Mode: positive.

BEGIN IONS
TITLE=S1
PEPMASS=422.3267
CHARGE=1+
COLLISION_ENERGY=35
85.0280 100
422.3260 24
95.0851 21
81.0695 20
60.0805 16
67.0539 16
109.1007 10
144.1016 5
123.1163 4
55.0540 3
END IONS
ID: Ion formula C25H44NO4+; adduct and structure open. Elutes at 312 s.
Peak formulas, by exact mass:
422.3260 = precursor
144.1016 = C7H14NO2+
109.1007 = C8H13+
95.0851 = C7H11+
85.0280 = C4H5O2+
81.0695 = C6H9+
67.0539 = C5H7+
60.0805 = C3H10N+

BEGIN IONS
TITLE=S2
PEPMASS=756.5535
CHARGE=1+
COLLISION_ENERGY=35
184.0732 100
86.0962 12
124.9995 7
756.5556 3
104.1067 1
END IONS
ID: Ion C42H79NO8P+, likely [M+H]+ of C42H78NO8P; structure open. Elutes at 197 s.
Peak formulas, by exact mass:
756.5556 = precursor
184.0732 = C5H15NO4P+
124.9995 = C2H6O4P+
86.0962 = C5H12N+

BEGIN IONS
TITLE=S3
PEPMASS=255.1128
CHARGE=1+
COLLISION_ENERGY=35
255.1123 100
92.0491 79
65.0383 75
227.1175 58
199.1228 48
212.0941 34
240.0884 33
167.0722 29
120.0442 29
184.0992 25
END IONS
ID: Ion formula C15H15N2O2+; adduct and structure open. Elutes at 119 s.
Peak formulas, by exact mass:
255.1123 = precursor
240.0884 = C14H12N2O2+•
227.1175 = C14H15N2O+ (CO lost)
212.0941 = C13H12N2O+•
199.1228 = C13H15N2+ (C2O2 lost)
184.0992 = C12H12N2+•
167.0722 = C12H9N+•
120.0442 = C7H6NO+ (C8H9NO lost)
92.0491 = C6H6N+ (C9H9NO2 lost)
65.0383 = C5H5+ (C10H10N2O2 lost)

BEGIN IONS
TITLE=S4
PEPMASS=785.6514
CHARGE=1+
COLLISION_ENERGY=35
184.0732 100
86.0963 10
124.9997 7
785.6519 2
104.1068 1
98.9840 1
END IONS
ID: Level 3: SM 40:2;O2 | C45H89N2O6P | [M+H]+. Elutes at 313 s.
Peak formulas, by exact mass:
785.6519 = precursor
184.0732 = C5H15NO4P+
124.9997 = C2H6O4P+
86.0963 = C5H12N+

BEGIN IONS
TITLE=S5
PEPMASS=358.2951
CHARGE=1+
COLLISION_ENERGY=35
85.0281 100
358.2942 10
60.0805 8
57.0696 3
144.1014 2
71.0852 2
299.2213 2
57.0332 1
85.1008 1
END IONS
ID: acylcarnitine; CAR 13:0; C20H39NO4; [M+H]+. The spectrum gives chain length, not branching or attachment site. Elutes at 313 s.
Peak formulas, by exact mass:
358.2942 = precursor
85.0281 = C4H5O2+
60.0805 = C3H10N+

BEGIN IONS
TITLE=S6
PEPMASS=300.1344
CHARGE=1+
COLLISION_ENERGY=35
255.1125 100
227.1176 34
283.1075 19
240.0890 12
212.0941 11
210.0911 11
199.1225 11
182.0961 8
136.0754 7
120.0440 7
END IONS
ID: Ion formula C16H18N3O3+; adduct and structure open. Elutes at 121 s.
Peak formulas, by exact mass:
283.1075 = C16H15N2O3+ (NH3 lost)
255.1125 = C15H15N2O2+ (CH3NO lost)
240.0890 = C14H12N2O2+•
227.1176 = C14H15N2O+ (C2H3NO2 lost)
212.0941 = C13H12N2O+•
210.0911 = C14H12NO+ (C2H6N2O2 lost)
199.1225 = C13H15N2+ (C3H3NO3 lost)
182.0961 = C13H12N+ (C3H6N2O3 lost)
136.0754 = C8H10NO+ (C8H8N2O2 lost)
120.0440 = C7H6NO+ (C9H12N2O2 lost)

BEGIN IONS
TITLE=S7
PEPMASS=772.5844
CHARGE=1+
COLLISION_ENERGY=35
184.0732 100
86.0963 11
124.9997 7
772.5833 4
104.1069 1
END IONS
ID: Ion C43H83NO8P+, likely [M+H]+ of C43H82NO8P; structure open. Elutes at 192 s.
Peak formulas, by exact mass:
772.5833 = precursor
184.0732 = C5H15NO4P+
124.9997 = C2H6O4P+
86.0963 = C5H12N+

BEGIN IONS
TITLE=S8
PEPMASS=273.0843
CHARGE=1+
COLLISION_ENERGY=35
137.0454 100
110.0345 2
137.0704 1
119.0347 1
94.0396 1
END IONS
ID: Ion formula C10H9N8O2+; adduct and structure open. Elutes at 269 s.
Peak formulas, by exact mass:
137.0454 = C5H5N4O+ (C5H4N4O lost)

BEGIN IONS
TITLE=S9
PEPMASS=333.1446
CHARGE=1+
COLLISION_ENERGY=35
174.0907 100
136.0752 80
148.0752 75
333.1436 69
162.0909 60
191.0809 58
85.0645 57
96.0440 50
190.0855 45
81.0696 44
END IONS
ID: Best formula C17H20N2O5 as [M+H]+; not identified further. Elutes at 153 s.
Peak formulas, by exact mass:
333.1436 = precursor
191.0809 = C10H11N2O2+ (C7H10O3 lost)
190.0855 = C11H12NO2+ (C6H9NO3 lost)
174.0907 = C11H12NO+ (C6H9NO4 lost)
162.0909 = C10H12NO+ (C7H9NO4 lost)
148.0752 = C9H10NO+ (C8H11NO4 lost)
136.0752 = C8H10NO+ (C9H11NO4 lost)
96.0440 = C5H6NO+
85.0645 = C5H9O+
81.0696 = C6H9+

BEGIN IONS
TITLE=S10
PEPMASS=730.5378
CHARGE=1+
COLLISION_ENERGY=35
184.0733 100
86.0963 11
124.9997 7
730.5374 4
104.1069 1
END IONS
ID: Ion formula C40H77NO8P+; adduct and structure open. Elutes at 207 s.
Peak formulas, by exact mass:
730.5374 = precursor
184.0733 = C5H15NO4P+
124.9997 = C2H6O4P+
86.0963 = C5H12N+

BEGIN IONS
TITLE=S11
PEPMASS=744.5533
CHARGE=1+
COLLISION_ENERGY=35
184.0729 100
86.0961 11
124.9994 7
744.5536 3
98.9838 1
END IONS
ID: Ion C41H79NO8P+, likely [M+H]+ of C41H78NO8P; structure open. Elutes at 202 s.
Peak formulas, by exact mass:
744.5536 = precursor
184.0729 = C5H15NO4P+
124.9994 = C2H6O4P+
86.0961 = C5H12N+

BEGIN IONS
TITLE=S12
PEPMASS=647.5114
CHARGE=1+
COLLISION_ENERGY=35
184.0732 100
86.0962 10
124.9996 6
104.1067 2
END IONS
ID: Ion C35H72N2O6P+, likely [M+H]+ of C35H71N2O6P; structure open. Elutes at 321 s.
Peak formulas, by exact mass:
184.0732 = C5H15NO4P+
124.9996 = C2H6O4P+
86.0962 = C5H12N+

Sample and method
Organism or sample type: Homo sapiens
Mass spectrometer: Thermo Orbitrap Fusion Lumos Tribrid
Study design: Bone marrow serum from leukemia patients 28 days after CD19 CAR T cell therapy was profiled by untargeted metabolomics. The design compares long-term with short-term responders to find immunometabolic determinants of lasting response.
Time: day 28 after CAR T infusion
Clinical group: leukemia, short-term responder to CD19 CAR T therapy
Material: bone marrow serum
Treatment: CD19 CAR T cell therapy
Method: HILIC positive
Dataset: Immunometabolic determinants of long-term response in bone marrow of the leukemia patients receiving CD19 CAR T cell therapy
